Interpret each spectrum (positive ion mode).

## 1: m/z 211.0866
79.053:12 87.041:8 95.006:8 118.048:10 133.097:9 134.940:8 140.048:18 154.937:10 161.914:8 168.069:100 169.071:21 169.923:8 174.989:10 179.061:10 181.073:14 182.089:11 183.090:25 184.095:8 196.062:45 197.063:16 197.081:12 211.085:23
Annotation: Likely formula C13H10N2O ([M+H]+, ion C13H11N2O+). Confidence 0.94. tR 4.2 min.
Peaks: 140.048 = C10H6N+ (C3H5NO lost) | 168.069 = C11H8N2+• | 179.061 = C12H7N2+ (CH4O lost) | 196.062 = C12H8N2O+• | 211.085 = C13H11N2O+ (precursor)

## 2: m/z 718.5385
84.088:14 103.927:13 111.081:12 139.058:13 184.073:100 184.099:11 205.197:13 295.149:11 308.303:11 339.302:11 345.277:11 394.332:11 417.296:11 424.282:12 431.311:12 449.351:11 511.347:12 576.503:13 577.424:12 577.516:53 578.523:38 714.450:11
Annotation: Ion formula C39H77NO8P+; adduct and structure open. Confidence 0.98. tR 8.6 min.
Peaks: 111.081 = C7H11O+ | 184.073 = C5H15NO4P+ | 339.302 = C25H39+ | 345.277 = C23H37O2+ | 394.332 = C24H44NO3+ | 424.282 = C20H43NO6P+ | 449.351 = C27H47NO4+• | 577.424 = C31H62O7P+ | 577.516 = C37H69O4+ | 578.523 = C33H73NO4P+

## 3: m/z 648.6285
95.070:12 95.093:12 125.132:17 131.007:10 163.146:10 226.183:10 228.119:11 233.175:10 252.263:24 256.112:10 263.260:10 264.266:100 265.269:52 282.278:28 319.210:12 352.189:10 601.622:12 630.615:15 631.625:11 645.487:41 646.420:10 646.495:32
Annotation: Head-group and chain ions give ceramide: Cer 18:1;O2/24:1, C42H81NO3, [M+H]+. tR 10.2 min.
Peaks: 125.132 = C9H17+ | 264.266 = C18H34N+ | 282.278 = C18H36NO+ | 630.615 = C42H80NO2+ (H2O lost)

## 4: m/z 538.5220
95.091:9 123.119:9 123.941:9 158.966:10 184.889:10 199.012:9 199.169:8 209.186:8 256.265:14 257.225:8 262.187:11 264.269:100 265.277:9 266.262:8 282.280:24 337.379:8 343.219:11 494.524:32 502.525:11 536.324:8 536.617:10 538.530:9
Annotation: [M+H]+ of Cer 18:1;O2/16:0, C34H67NO3 (rule-based lipid annotation). Double-bond positions are not determined. tR 13.1 min.
Peaks: 199.169 = C12H23O2+ | 256.265 = C16H34NO+ | 257.225 = C19H29+ | 264.269 = C18H34N+ | 282.280 = C18H36NO+

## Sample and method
Species: Pseudomonas aeruginosa
Acquired on: maXis
Study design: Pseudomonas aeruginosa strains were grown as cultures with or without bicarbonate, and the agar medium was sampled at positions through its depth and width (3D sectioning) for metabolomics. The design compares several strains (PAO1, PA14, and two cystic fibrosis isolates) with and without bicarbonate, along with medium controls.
Strain: PACF09
Treatment: no bicarbonate (control)
Project: Bicarbonate and Pseudomonas 3D
Repository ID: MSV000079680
